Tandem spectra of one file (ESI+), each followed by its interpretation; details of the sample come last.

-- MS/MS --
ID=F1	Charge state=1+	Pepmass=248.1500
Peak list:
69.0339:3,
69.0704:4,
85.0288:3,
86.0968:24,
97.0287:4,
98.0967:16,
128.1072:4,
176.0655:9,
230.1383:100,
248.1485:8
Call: C11H22NO5+; most likely C11H21NO5 as [M+H]+. No structure assigned. Estimated probability 0.98. It comes off at 0.5 min.
Chance of each structure for C11H21NO5 [M+H]+: OCC1OC(O)(CN2CCCCC2)C(O)C1O (12%); 2-(hydroxymethyl)-6-piperidin-1-yloxane-3,4,5-triol, OCC1OC(N2CCCCC2)C(O)C(O)C1O (5%); not listed (83%)
Peaks: 86.0968: C5H12N+; 98.0967: C6H12N+; 128.1072: C7H14NO+; 230.1383: C11H20NO4+; 248.1485: precursor

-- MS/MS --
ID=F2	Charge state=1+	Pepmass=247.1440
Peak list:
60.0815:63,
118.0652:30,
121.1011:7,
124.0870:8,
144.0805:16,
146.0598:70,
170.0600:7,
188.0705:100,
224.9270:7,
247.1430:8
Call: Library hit: Hypaphorine; C14H18N2O2; [M+H]+; c1cccc2c(CC(C(=O)[O-])[N+](C)(C)C)c[nH]c12. (Organic acids and derivatives > Carboxylic acids and derivatives). It comes off at 1.9 min.
Peaks: 60.0815: C3H10N+ protonated trimethylamine; 118.0652: C8H8N+; 144.0805: C10H10N+; 146.0598: C9H8NO+; 170.0600: C11H8NO+; 188.0705: C11H10NO2+; 247.1430: precursor

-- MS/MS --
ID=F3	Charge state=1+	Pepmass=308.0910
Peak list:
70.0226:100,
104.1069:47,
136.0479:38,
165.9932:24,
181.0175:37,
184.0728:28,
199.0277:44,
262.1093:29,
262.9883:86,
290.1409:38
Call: Unassigned. It comes off at 3.0 min.

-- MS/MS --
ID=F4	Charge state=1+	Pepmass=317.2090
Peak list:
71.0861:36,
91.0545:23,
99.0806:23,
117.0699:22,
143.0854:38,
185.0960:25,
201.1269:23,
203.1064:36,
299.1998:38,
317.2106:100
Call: The ion is C20H29O3+. Estimated probability 1.00. It comes off at 4.8 min.
Peaks: 71.0861: C5H11+; 91.0545: C7H7+; 99.0806: C6H11O+; 117.0699: C9H9+; 143.0854: C11H11+; 185.0960: C13H13O+; 201.1269: C14H17O+; 203.1064: C13H15O2+; 299.1998: C20H27O2+; 317.2106: precursor

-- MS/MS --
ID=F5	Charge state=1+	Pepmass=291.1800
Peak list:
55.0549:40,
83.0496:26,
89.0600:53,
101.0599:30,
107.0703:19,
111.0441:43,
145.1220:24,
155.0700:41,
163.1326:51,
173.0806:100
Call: C14H27O6+; most likely C14H26O6 as [M+H]+. No structure assigned. Estimated probability 1.00. It comes off at 4.9 min.
Chance of each structure for C14H26O6 [M+H]+: 6-[2-(2-butoxyethoxy)ethoxy]-6-oxohexanoic acid, CCCCOCCOCCOC(=O)CCCCC(=O)O (46%); not listed (54%)
Peaks: 55.0549: C4H7+; 83.0496: C5H7O+; 89.0600: C4H9O2+; 101.0599: C5H9O2+; 107.0703: C4H11O3+; 111.0441: C6H7O2+; 145.1220: C8H17O2+; 155.0700: C8H11O3+; 163.1326: C8H19O3+; 173.0806: C8H13O4+

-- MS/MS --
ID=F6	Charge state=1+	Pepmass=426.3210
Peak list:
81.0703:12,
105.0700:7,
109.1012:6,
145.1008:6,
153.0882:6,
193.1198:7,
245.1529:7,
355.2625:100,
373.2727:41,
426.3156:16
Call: [M+NH4]+ of C24H40O5. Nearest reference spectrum cholic acid, CC(CCC(=O)O)C1CCC2C3C(O)CC4CC(O)CCC4(C)C3CC(O)C12C; the fit is partial, so an isomer is as likely. Class: Lipids and lipid-like molecules > Steroids and steroid derivatives. It comes off at 5.1 min.
Peaks: 81.0703: C6H9+; 105.0700: C8H9+; 109.1012: C8H13+; 145.1008: C11H13+; 355.2625: C24H35O2+; 373.2727: C24H37O3+

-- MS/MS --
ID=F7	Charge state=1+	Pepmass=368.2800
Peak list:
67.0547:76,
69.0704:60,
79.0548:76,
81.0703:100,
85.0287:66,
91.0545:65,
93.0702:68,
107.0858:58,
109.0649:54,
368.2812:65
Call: The ion is C21H38NO4+. Estimated probability 0.99. It comes off at 5.4 min.
Peaks: 67.0547: C5H7+; 69.0704: C5H9+; 79.0548: C6H7+; 81.0703: C6H9+; 85.0287: C4H5O2+; 91.0545: C7H7+; 93.0702: C7H9+; 107.0858: C8H11+; 109.0649: C7H9O+; 368.2812: precursor

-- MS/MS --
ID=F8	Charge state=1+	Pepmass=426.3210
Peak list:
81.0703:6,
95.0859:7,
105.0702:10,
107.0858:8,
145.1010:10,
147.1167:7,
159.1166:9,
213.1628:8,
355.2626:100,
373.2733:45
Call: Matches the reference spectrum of cholic acid. Formula C24H40O5, ion [M+NH4]+, structure CC(CCC(=O)O)C1CCC2C3C(O)CC4CC(O)CCC4(C)C3CC(O)C12C. (Lipids and lipid-like molecules > Steroids and steroid derivatives). It comes off at 5.6 min.
Peaks: 81.0703: C6H9+; 95.0859: C7H11+; 105.0702: C8H9+; 107.0858: C8H11+; 145.1010: C11H13+; 147.1167: C11H15+; 159.1166: C12H15+; 213.1628: C16H21+; 355.2626: C24H35O2+; 373.2733: C24H37O3+

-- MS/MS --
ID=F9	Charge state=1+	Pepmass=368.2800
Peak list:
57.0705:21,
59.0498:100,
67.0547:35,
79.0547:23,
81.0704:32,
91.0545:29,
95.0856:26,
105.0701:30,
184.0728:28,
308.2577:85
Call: The ion is C21H38NO4+. Estimated probability 0.99. It comes off at 5.7 min.
Peaks: 57.0705: C4H9+; 59.0498: C3H7O+; 67.0547: C5H7+; 79.0547: C6H7+; 81.0704: C6H9+; 91.0545: C7H7+; 95.0856: C7H11+; 105.0701: C8H9+; 308.2577: C19H34NO2+

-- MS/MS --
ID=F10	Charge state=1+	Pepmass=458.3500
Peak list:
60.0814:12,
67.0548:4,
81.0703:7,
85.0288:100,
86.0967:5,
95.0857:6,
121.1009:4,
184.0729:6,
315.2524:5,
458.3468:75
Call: [M+H]+ of CAR 18:1;O2, C25H47NO6 (rule-based lipid annotation). Only the carbons, unsaturation and extra oxygens of the chain are known. It comes off at 5.7 min.
Peaks: 60.0814: C3H10N+; 81.0703: C6H9+; 85.0288: C4H5O2+; 86.0967: C5H12N+; 95.0857: C7H11+; 121.1009: C9H13+; 315.2524: C18H35O4+; 458.3468: precursor

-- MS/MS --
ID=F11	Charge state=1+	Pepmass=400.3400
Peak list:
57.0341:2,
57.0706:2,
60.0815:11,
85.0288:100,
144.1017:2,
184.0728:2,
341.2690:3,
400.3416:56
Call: The ion is C23H46NO4+. Likely class: Fatty Acyls. Estimated probability 1.00. It comes off at 6.6 min.
Peaks: 60.0815: C3H10N+; 85.0288: C4H5O2+; 400.3416: precursor

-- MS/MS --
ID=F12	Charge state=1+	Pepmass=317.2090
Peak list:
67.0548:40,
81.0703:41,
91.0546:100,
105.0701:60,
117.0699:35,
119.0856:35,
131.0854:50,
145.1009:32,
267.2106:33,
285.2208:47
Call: Tentative composition C20H29O3+. Estimated probability 0.81. It comes off at 7.8 min.
Peaks: 67.0548: C5H7+; 81.0703: C6H9+; 91.0546: C7H7+; 105.0701: C8H9+; 117.0699: C9H9+; 119.0856: C9H11+; 131.0854: C10H11+; 145.1009: C11H13+

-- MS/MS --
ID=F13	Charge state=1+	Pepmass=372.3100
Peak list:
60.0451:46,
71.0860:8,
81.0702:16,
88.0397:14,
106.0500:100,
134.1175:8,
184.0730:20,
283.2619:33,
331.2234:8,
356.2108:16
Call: The ion is C21H42NO4+. Likely class: Carboxylic acids and derivatives. Estimated probability 1.00. It comes off at 8.0 min.
Peaks: 60.0451: C2H6NO+; 71.0860: C5H11+; 81.0702: C6H9+; 88.0397: C3H6NO2+; 106.0500: C3H8NO3+; 134.1175: C6H16NO2+; 283.2619: C18H35O2+

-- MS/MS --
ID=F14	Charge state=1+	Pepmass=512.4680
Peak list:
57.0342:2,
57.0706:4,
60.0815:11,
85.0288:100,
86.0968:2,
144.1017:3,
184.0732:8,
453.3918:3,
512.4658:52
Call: CAR 24:0, C31H61NO4, [M+H]+; acylcarnitine by its class-specific fragments. The spectrum gives chain length, not branching or attachment site. It comes off at 8.4 min.
Peaks: 57.0706: C4H9+; 60.0815: C3H10N+; 85.0288: C4H5O2+; 512.4658: precursor

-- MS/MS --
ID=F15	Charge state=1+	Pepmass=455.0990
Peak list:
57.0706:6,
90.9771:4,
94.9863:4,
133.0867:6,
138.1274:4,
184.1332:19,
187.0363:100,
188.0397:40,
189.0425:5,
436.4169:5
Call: Unknown. It comes off at 10.2 min.

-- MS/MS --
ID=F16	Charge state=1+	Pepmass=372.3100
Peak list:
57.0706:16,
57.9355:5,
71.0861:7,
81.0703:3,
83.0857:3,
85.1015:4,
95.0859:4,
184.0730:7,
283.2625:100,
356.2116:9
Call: The ion is C21H42NO4+. Estimated probability 0.98. It comes off at 12.1 min.
Peaks: 57.0706: C4H9+; 71.0861: C5H11+; 95.0859: C7H11+; 283.2625: C18H35O2+

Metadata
Source: Papio
Acquired on: Q Exactive
Preparation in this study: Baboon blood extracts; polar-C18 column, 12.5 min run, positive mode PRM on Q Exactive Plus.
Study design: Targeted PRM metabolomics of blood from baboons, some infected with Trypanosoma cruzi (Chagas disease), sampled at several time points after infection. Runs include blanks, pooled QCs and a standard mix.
Material: blood
Method: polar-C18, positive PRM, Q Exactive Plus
Study: Massive UTEP BB Pos PRM 04192019
